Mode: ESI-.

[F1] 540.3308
(480.3098;999) (C23H47NO7P- (loss of C2H4O2)); (481.1403;17); (519.2190;12)
Annotation: The ion is C25H51NO9P-. It comes off at 5564 s. Collision energy 35.

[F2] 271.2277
(253.2174;999) (C16H29O2- (loss of H2O)); (225.2226;569) (C15H29O- (loss of CH2O2)); (225.0620;462); (235.2073;106) (C16H27O- (loss of 2 H2O)); (145.9215;106); (182.8703;103); (129.0785;98); (78.8774;97); (129.9989;94); (225.1498;94); (258.9113;92); (153.0429;91); (253.1818;89); (179.2072;84); (153.0403;82); (225.2565;80); (253.1535;80); (67.0719;80); (147.9523;79); (129.0987;79); (173.8009;78); (147.9738;77); (217.1456;73); (160.0620;71); (63.8846;70); (86.9871;70); (136.8913;70); (147.9675;70); (217.1172;68); (153.0167;65); (129.0859;65); (78.8718;63); (61.0366;62)
Annotation: The ion is C16H31O3-. It comes off at 5608 s. Collision energy 35.

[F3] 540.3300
(480.3097;999) (C23H47NO7P- (loss of C2H4O2)); (517.7237;12)
Annotation: The ion is C25H51NO9P-. It comes off at 5668 s. Collision energy 35.

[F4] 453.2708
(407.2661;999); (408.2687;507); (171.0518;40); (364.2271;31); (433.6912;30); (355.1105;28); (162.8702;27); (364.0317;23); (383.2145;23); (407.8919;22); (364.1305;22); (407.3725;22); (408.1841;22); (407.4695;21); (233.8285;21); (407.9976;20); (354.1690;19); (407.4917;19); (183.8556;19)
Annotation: No confident match or formula. It comes off at 5859 s. Collision energy 35.

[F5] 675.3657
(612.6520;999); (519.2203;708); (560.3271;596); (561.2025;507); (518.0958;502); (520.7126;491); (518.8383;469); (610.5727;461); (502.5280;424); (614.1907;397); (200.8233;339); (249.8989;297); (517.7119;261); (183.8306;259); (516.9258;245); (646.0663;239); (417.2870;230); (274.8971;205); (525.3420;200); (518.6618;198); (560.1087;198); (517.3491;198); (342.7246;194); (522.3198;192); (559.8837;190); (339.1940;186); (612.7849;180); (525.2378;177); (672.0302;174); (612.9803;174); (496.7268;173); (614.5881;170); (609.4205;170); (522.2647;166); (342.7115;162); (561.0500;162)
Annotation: No annotation. It comes off at 5914 s. Collision energy 35.

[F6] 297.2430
(253.2536;999) (C17H33O- (loss of CO2)); (279.2331;372) (C18H31O2- (loss of H2O)); (225.2222;38); (82.1012;15); (114.9375;14); (271.8090;12); (254.9411;11); (124.8946;10); (252.9760;10); (253.1953;10); (124.9040;10)
Annotation: The ion is C18H33O3-. It comes off at 5929 s. Collision energy 35.

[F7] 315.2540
(253.2536;999) (C17H33O- (loss of CH2O3)); (297.2439;818) (C18H33O3- (loss of H2O)); (156.1144;51); (297.2912;47); (237.1388;32); (141.1061;32); (301.2853;30); (301.2623;29); (294.0592;29); (253.2803;27); (104.9559;26); (94.0625;24); (141.0954;24); (158.9089;24); (228.8574;23); (253.1448;23); (155.0135;22); (297.0157;22); (155.1402;21); (180.0869;21); (228.8016;21); (180.0576;20)
Annotation: The ion is C18H35O4-. This ion alone may not settle the call. It comes off at 5933 s. Collision energy 35.

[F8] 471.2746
(319.1553;999) (C18H23O5- (loss of C10H16O)); (320.1586;47); (197.1548;44) (C12H21O2-); (427.2288;41); (439.2494;35); (399.2552;33); (287.1292;12); (251.1296;10); (346.1428;10)
Annotation: Tentative composition C28H39O6-. It comes off at 5951 s. Collision energy 35.

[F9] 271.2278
(225.2225;999) (C15H29O- (loss of CH2O2)); (271.2281;468) (C16H31O3- precursor); (253.2178;23); (225.0622;15)
Annotation: The ion is C16H31O3-. It comes off at 6037 s. Collision energy 35.

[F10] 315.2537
(253.2536;999) (C17H33O- (loss of CH2O3)); (297.2437;707) (C18H33O3- (loss of H2O)); (253.3056;11); (297.1470;11); (253.2253;11); (297.1889;10)
Annotation: Ion C18H35O4-, likely [M-H]- of C18H36O4; structure open. It comes off at 6084 s. Collision energy 35.
Ranked candidates for C18H36O4 [M-H]-: 16% 18-hydroperoxyoctadecanoic acid, O=C(O)CCCCCCCCCCCCCCCCCOO; 5% 10-hydroperoxyoctadecanoic acid, CCCCCCCCC(CCCCCCCCC(=O)O)OO; 5% 12-hydroperoxyoctadecanoic acid, CCCCCCC(CCCCCCCCCCC(=O)O)OO; 4% 13-hydroperoxyoctadecanoic acid, CCCCCC(CCCCCCCCCCCC(=O)O)OO; 70% not listed

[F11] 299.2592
(253.2536;999) (C17H33O- (loss of CH2O2)); (254.2580;154); (101.0267;116); (239.2382;108) (C16H31O- (loss of C2H4O2)); (109.1350;107); (239.1764;95); (71.0064;75); (226.7795;74); (163.8650;69); (255.0058;69); (109.1310;66); (123.8287;65); (81.9419;63); (286.8026;57); (286.9170;56); (239.2271;55); (253.2876;54); (71.0042;53); (163.8784;52); (226.8273;52); (161.1376;51); (243.2794;49); (253.3056;49)
Annotation: The ion is C18H35O3-. It comes off at 6169 s. Collision energy 35.

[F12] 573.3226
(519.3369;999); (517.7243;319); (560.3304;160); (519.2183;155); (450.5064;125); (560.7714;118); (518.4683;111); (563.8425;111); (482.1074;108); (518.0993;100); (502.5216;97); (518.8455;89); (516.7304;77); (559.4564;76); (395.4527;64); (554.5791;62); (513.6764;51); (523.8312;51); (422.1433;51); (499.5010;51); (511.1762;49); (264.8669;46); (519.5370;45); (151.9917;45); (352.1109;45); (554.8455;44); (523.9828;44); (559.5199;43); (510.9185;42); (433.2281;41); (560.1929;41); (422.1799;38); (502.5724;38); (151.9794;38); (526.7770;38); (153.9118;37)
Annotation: No confident match or formula. It comes off at 6197 s. Collision energy 35.

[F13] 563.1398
(269.0460;999) (C15H9O5-); (431.0998;295) (C21H19O10- (loss of C5H8O4)); (561.2028;182); (519.2202;169); (481.1378;160); (560.3240;141); (518.8440;109); (559.4531;100); (520.7201;97); (526.3627;82); (437.7423;67); (191.0072;59); (444.8103;58); (526.2159;56); (450.6565;55); (561.4362;52); (269.1293;51); (480.9264;48); (269.0784;48); (240.9896;42); (205.9471;42); (323.3271;42); (280.2514;41); (294.3446;41); (465.3260;40); (268.8120;40); (465.3460;40); (274.3147;39); (520.8126;38); (263.2157;37); (162.1541;37); (445.0303;36); (205.9585;36); (318.3496;35); (519.0670;34); (535.9819;33)
Annotation: The ion is C26H27O14-. It comes off at 6331 s. Collision energy 35.
Ranked candidates for C26H28O14 [M-H]-: 6% Apiin, O=c1cc(-c2ccc(O)cc2)oc2cc(OC3OC(CO)C(O)C(O)C3OC3OCC(O)(CO)C3O)cc(O)c12; 4% O=c1cc(OC2OC(CO)C(O)C(O)C2OC2OCC(O)(CO)C2O)cc2oc(-c3ccc(O)cc3)cc(O)c1-2; 4% O=c1cc(-c2ccc(O)cc2)oc2cc(OC3OC(CO)C(OC4OCC(O)(CO)C4O)C(O)C3O)cc(O)c12; 86% not listed

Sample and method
Listed for the study as a whole: Petroselinum crispum, blank sample
Instrument: LTQ-FT (Thermo Fisher Scientific)
This injection: organism: Petroselinum crispum; cultivar: Paramount; treatment: cultivation shelf grown; tissue: root
Dataset: LC-MS analysis of parsley
